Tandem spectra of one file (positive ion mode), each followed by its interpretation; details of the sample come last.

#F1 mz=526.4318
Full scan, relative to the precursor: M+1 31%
20-100%:
89.060 133.086 177.113 306.083 327.201 [C14H31O8+ (loss of C13H29N)]
5-20%:
81.052
Ion C27H60NO8+, likely [M+NH4]+ of C27H56O8; structure open. RT 649 s. CE 30.
Possible structures for C27H56O8 [M+NH4]+ (probability): CCCCCCCCCCCCCOCCOCCOCCOCCOCCOCCOCCO: 0.19; CCCCCCCCCCCC(C)OCCOCCOCCOCCOCCOCCOCCO (in silico): 0.10; none of these: 0.71

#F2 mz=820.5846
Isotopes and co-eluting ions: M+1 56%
20-100%:
184.073 [C5H15NO4P+]
0-5%:
86.096
Ion C47H83NO8P+, likely [M+H]+ of C47H82NO8P; structure open. Class: Glycerophospholipids. RT 652 s. CE 30.

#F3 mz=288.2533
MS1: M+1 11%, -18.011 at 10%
20-100%:
88.075 [C4H10NO+] 92.058 106.086 [C4H12NO2+ (loss of C12H22O)] 227.199 [C14H27O2+ (loss of C2H7NO)] 276.775
Lauryl diethanolamide, CCCCCCCCCCCC(=O)N(CCO)CCO or a close isomer (C16H33NO3, [M+H]+). Class: Fatty Acyls. RT 657 s. CE 30.
Possible structures for C16H33NO3 [M+H]+ (probability): Lauryl diethanolamide, CCCCCCCCCCCC(=O)N(CCO)CCO: 0.16; none of these: 0.84

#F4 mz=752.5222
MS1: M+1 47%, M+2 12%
20-100%:
102.091 [C5H12NO+] 327.289 [C20H39O3+] 611.503 [C40H67O4+ (loss of C2H8NO4P)]
5-20%:
79.054 [C6H7+] 81.070 [C6H9+] 83.085 [C6H11+] 91.054 [C7H7+] 93.070 [C7H9+] 95.085 [C7H11+] 97.101 [C7H13+] 105.070 [C8H9+] 109.101 [C8H13+] 117.070 [C9H9+] 119.086 [C9H11+] 123.117 [C9H15+] 131.086 [C10H11+] 133.101 [C10H13+] 145.102 [C11H13+] 325.274 368.352 [C23H46NO2+] 369.357 612.505
phosphatidylethanolamine; PE 37:5; C42H74NO8P; [M+H]+. Sum composition; the individual chains are not resolved. RT 660 s. CE 30.

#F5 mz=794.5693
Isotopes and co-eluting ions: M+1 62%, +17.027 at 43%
20-100%:
184.073 [C5H15NO4P+] 625.519 [C41H69O4+ (loss of C4H12NO4P)]
5-20%:
170.058 [C4H13NO4P+]
0-5%:
86.096 185.076
The ion is C45H81NO8P+. Class: Glycerophospholipids. RT 654 s. CE 30.

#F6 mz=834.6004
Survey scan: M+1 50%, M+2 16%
20-100%:
184.073 [C5H15NO4P+]
Ion C48H85NO8P+, likely [M+H]+ of C48H84NO8P; structure open. Class: Glycerophospholipids. RT 658 s. CE 30.

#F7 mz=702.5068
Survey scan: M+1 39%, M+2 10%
20-100%:
561.488 [C36H65O4+ (loss of C2H8NO4P)]
5-20%:
81.070 [C6H9+] 89.060 95.085 [C7H11+] 109.101 [C8H13+] 118.122 [C6H16NO+] 121.102 [C9H13+] 133.086 248.174 298.801 467.495 562.497
0-5%:
504.910
phosphatidylethanolamine; PE 33:2; C38H72NO8P; [M+H]+. Sum composition; the individual chains are not resolved. RT 657 s. CE 30.

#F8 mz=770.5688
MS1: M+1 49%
20-100%:
184.073 [C5H15NO4P+]
0-5%:
86.096
Ion C43H81NO8P+, likely [M+H]+ of C43H80NO8P; structure open. RT 649 s. CE 30.

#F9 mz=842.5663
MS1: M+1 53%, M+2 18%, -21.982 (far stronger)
20-100%:
146.982 [C2H5NaO4P+] 659.500 783.494 [C44H73NaO8P+ (loss of C3H9N)] 842.565 [C47H82NNaO8P+ (precursor)]
5-20%:
184.074 353.307 637.522 [C45H67NO+•] 660.507 [C38H72NNaO4P+ (loss of C9H10O4)]
0-5%:
109.101 348.893 481.272 [C26H42O6P+] 534.707
Ion C47H82NNaO8P+, likely [M+Na]+ of C47H82NO8P; structure open. RT 652 s. CE 30.

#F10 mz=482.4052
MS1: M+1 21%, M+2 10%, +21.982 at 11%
20-100%:
58.904 89.060 111.894 133.086 283.175 [C12H27O7+ (loss of C13H29N)] 411.946
Ion C25H56NO7+, likely [M+NH4]+ of C25H52O7; structure open. Class: Organooxygen compounds. RT 653 s. CE 30.
Possible structures for C25H52O7 [M+NH4]+ (probability): CCCCCCCCCCCCCOCCOCCOCCOCCOCCOCCO: 0.30; CCCCCCCCCCCC(C)OCCOCCOCCOCCOCCOCCO (in silico): 0.04; CC(C)CCCCCCCCCCOCCOCCOCCOCCOCCOCCO: 0.03; none of these: 0.63

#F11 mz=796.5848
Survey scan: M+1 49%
20-100%:
184.073 [C5H15NO4P+]
0-5%:
86.096
Best ion formula, uncertain: C45H83NO8P+. RT 654 s. CE 30.

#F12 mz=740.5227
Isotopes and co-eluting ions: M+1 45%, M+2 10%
20-100%:
339.289 [C21H39O3+] 599.503 [C39H67O4+ (loss of C2H8NO4P)]
5-20%:
81.070 [C6H9+] 93.070 [C7H9+] 95.085 [C7H11+] 107.085 [C8H11+] 109.101 [C8H13+] 121.101 [C9H13+] 135.117 [C10H15+] 163.148 [C12H19+] 184.073 [C5H15NO4P+] 265.253 [C18H33O+] 600.506
0-5%:
79.054 [C6H7+] 83.085 [C6H11+] 97.101 [C7H13+] 123.117 243.210 304.264 [C20H34NO+]
The ion is C41H75NO8P+. Class: Glycerophospholipids. RT 651 s. CE 30.

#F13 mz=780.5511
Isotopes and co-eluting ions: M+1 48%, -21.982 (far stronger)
20-100%:
86.096 [C5H12N+] 146.982 [C2H5NaO4P+] 575.502 [C37H67O4+] 597.485 721.478 [C39H71NaO8P+ (loss of C3H9N)] 780.551 [C42H80NNaO8P+ (precursor)]
5-20%:
95.085 [C7H11+] 184.073 598.490
0-5%:
576.505 722.476
Ion C42H80NNaO8P+, likely [M+Na]+ of C42H80NO8P; structure open. Class: Glycerophospholipids. RT 654 s. CE 30.

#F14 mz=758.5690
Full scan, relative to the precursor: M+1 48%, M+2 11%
20-100%:
184.073 [C5H15NO4P+]
[M+H]+ of PC 34:2, C42H80NO8P. RT 660 s. CE 30.

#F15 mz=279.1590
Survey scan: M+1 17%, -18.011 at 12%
20-100%:
149.023 [C8H5O3+ (loss of C8H18O)]
5-20%:
57.070 [C4H9+] 223.831
The ion is C16H23O4+. Class: Benzene and substituted derivatives. RT 657 s. CE 30.
Possible structures for C16H22O4 [M+H]+ (probability): Dibutyl phthalate, CCCCOC(=O)c1ccccc1C(=O)OCCCC: 0.32; Diisobutyl phthalate, CC(C)COC(=O)c1ccccc1C(=O)OCC(C)C: 0.10; Octyl hydrogen phthalate, CCCCCCCCOC(=O)c1ccccc1C(=O)O: 0.06; none of these: 0.52

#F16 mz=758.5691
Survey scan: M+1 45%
20-100%:
184.073 [C5H15NO4P+]
[M+H]+ of PC 34:2, C42H80NO8P. RT 654 s. CE 30.

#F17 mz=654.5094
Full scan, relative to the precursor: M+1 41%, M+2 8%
20-100%:
79.054 [C6H7+] 81.070 [C6H9+] 91.054 [C7H7+] 93.070 [C7H9+] 107.086 [C8H11+] 119.086 [C9H11+] 121.101 [C9H13+] 131.085 [C10H11+] 145.100 [C11H13+] 161.133 [C12H17+] 267.211 335.258 [C21H35O3+] 359.260 [C26H33N+•]
The ion is C41H68NO5+. RT 660 s. CE 30.

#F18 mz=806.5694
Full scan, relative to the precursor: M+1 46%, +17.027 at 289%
20-100%:
184.073 [C5H15NO4P+]
5-20%:
86.096 [C5H12N+] 623.494
0-5%:
146.982 353.300 637.526
Ion C46H81NO8P+, likely [M+H]+ of C46H80NO8P; structure open. RT 654 s. CE 30.

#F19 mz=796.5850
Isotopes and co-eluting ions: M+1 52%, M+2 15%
20-100%:
184.073 [C5H15NO4P+]
0-5%:
86.096
Best ion formula, uncertain: C45H83NO8P+. RT 660 s. CE 30.

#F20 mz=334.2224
20-100%:
97.065 [C6H9O+] 101.060 [C5H9O2+] 109.101 [C8H13+] 113.060 [C6H9O2+] 131.071 [C6H11O3+]
The ion is C16H32NO6+. RT 653 s. CE 30.

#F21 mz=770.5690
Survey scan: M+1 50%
20-100%:
184.073 [C5H15NO4P+]
Ion C43H81NO8P+, likely [M+H]+ of C43H80NO8P; structure open. RT 655 s. CE 30.

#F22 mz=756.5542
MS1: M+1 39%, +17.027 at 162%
20-100%:
184.073 [C5H15NO4P+] 587.504 [C38H67O4+ (loss of C4H12NO4P)]
5-20%:
347.944 373.816 387.097 554.747 588.514 [C41H66NO+ (loss of CH13O7P)]
Fragments are those of a phosphatidylcholine. Mass fits PC 34:3, C42H78NO8P, as [M+H]+. RT 649 s. CE 30.

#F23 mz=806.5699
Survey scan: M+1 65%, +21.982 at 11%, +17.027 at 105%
20-100%:
184.073 [C5H15NO4P+]
0-5%:
86.097 [C5H12N+] 218.850 233.053 308.208 617.924 698.871 790.209
PC 38:6, C46H80NO8P, [M+H]+; phosphatidylcholine by its class-specific fragments. Only the total of carbons and double bonds is known. RT 648 s. CE 30.

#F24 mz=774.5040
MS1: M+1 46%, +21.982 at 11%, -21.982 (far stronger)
20-100%:
120.966 164.008 [C2H8NNaO4P+] 184.073 633.485 731.464
5-20%:
185.077 186.079 327.293 611.502 [C40H67O4+ (loss of C2H7NNaO4P)] 634.489 651.496 774.504 [C42H74NNaO8P+ (precursor)]
0-5%:
134.934
The ion is C42H74NNaO8P+. Class: Glycerophospholipids. RT 650 s. CE 30.

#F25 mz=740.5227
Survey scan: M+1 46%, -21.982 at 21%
20-100%:
599.503 [C39H67O4+ (loss of C2H8NO4P)]
5-20%:
81.070 [C6H9+] 93.070 [C7H9+] 95.085 [C7H11+] 107.086 [C8H11+] 109.101 [C8H13+] 121.101 [C9H13+] 184.073 [C5H15NO4P+] 239.237 [C16H31O+] 339.289 [C21H39O3+] 600.506
0-5%:
79.054 83.086 85.101 91.054 105.070 [C8H9+] 119.085 [C9H11+] 133.102 [C10H13+] 135.117 [C10H15+] 161.133 [C12H17+] 163.148 287.233
The ion is C41H75NO8P+. Class: Glycerophospholipids. RT 657 s. CE 30.

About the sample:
Mass spectrometer: Thermo Orbitrap ID-X Tribrid
Method: positive mode lipidomics, C18
Run type: pooled QC
Sample: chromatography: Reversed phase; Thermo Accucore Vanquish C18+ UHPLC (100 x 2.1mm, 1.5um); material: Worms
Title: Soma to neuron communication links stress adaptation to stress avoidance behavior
